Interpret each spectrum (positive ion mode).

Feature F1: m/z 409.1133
(85.0290 48) (103.0397 27) (121.0286 240) [C7H5O2+ (*C(=O)c1ccc(O)cc1)] (127.0399 26) (153.0183 29)
(165.0184 122) [C8H5O4+] (166.0724 368) (169.0498 71) (174.0758 30) (177.0184 104) [C9H5O4+]
(183.0285 97) [C8H7O5+] (191.0341 47) (195.0289 1000) [C9H7O5+] (219.0290 466) [C11H7O5+ loss of C8H14O5] (231.0287 444) [C12H7O5+ loss of C7H14O5]
(233.0439 49) (243.0288 66) [C13H7O5+ loss of C6H14O5] (244.0808 86) (247.0604 273) (249.0387 116) [C12H9O6+ loss of C7H12O4]
(259.0602 419) [C14H11O5+ loss of C5H10O5] (261.0390 251) [C13H9O6+ loss of C6H12O4] (271.0600 571) [C15H11O5+ loss of C4H10O5] (279.0504 136) [C13H11O7+ loss of C6H10O3] (283.0601 69)
(287.0549 59) (289.0704 293) [C15H13O6+ loss of C4H8O4] (297.0600 55) (313.0707 715) [C17H13O6+ loss of C2H8O4] (325.0710 519) [C18H13O6+ loss of CH8O4]
(337.0700 174) [C19H13O6+ loss of H8O4] (343.0813 30) (355.0814 150) (368.8999 26) (373.0926 126)
(373.1345 28)
Interpretation: C19H20O10, seen as [M+H]+. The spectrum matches 1,5-anhydro-1-[2,4,6-trihydroxy-3-(4-hydroxybenzoyl)phenyl]-d-glucitol, C1(c2c(O)cc(O)c(C(=O)c3ccc(O)cc3)c2O)OC(CO)C(O)C(O)C1O (MSI level 2). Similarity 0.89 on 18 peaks. Eluted at 171 s.

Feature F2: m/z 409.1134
(85.0290 51) [C4H5O2+] (103.0392 66) [C4H7O3+] (121.0286 269) [C7H5O2+ (*C(=O)c1ccc(O)cc1)] (123.0444 47) (153.0173 53) [C7H5O4+]
(163.0391 50) (165.0186 108) [C8H5O4+] (177.0189 106) [C9H5O4+] (183.0291 108) [C8H7O5+] (191.0331 41)
(193.0139 37) (195.0288 1000) [C9H7O5+] (219.0289 458) [C11H7O5+ loss of C8H14O5] (231.0284 415) [C12H7O5+ loss of C7H14O5] (233.0440 42) [C12H9O5+ loss of C7H12O5]
(243.0285 63) [C13H7O5+ loss of C6H14O5] (245.0466 34) (247.0598 234) [C13H11O5+ (*c1c(O)cc(O)c(C(=O)c2ccc(O)cc2)c1O)] (249.0393 114) [C12H9O6+ loss of C7H12O4] (257.0430 37)
(259.0601 466) [C14H11O5+ loss of C5H10O5] (261.0394 309) [C13H9O6+ loss of C6H12O4] (271.0598 548) [C15H11O5+ loss of C4H10O5] (279.0500 153) [C13H11O7+ loss of C6H10O3] (283.0602 101) [C16H11O5+ loss of C3H10O5]
(287.0546 259) (289.0704 267) [C15H13O6+ loss of C4H8O4] (297.0616 52) [C13H13O8+ loss of C6H8O2] (299.0547 63) (313.0707 836) [C17H13O6+ loss of C2H8O4]
(325.0703 540) [C18H13O6+ loss of CH8O4] (337.0717 148) [C19H13O6+ loss of H8O4] (343.0786 70) (355.0809 150) [C19H15O7+ loss of 3 H2O] (373.0920 137) [C19H17O8+ loss of 2 H2O]
(391.0864 37)
Interpretation: Neutral formula C19H20O10 ([M+H]+); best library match 1,5-anhydro-1-[2,4,6-trihydroxy-3-(4-hydroxybenzoyl)phenyl]-d-glucitol, SMILES O=C(c1ccc(O)cc1)c1c(O)cc(O)c(C2OC(CO)C(O)C(O)C2O)c1O. No standard was run, so an isomer is possible. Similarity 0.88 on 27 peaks. Eluted at 194 s.

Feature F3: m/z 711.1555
(53.0720 45) (79.0068 60) (94.0149 51) (123.0443 198) [C7H7O2+] (139.0388 63) [C7H7O3+]
(171.0113 58) (247.0594 96) [C13H11O5+] (391.0420 119) (393.0641 66) (409.0553 1000) [C21H13O9+]
(421.0544 281) [C22H13O9+] (428.7199 59) (439.0654 940) [C22H15O10+] (451.0664 392) [C23H15O10+] (454.1041 61)
(463.0659 887) [C24H15O10+] (475.0654 445) [C25H15O10+] (487.0665 249) [C26H15O10+] (493.0760 330) [C25H17O11+] (505.0770 589) [C26H17O11+]
(517.0775 116) [C27H17O11+ loss of C7H14O6] (523.0861 573) [C26H19O12+ loss of C8H12O5] (524.5526 59) (525.0825 104) (535.0892 132) [C27H19O12+ loss of C7H12O5]
(541.0955 629) [C26H21O13+ loss of C8H10O4] (543.0929 214) [C29H19O11+ loss of C5H12O6] (553.0963 145) [C27H21O13+ loss of C7H10O4] (561.2439 69) (573.1057 102)
(597.1025 87) [C32H21O12+ loss of C2H10O5] (620.1539 77) (624.1325 65) (646.4141 66) (693.1457 87) [C34H29O16+ loss of H2O]
Interpretation: Likely formula C34H30O17 ([M+H]+, ion C34H31O17+). Eluted at 197 s.

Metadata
Species: Coffea arabica
MS platform: Orbitrap Fusion
Material: leaf
Setting: botanical garden, adult live plants
Data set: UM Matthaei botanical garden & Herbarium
Keywords: Plant peptides
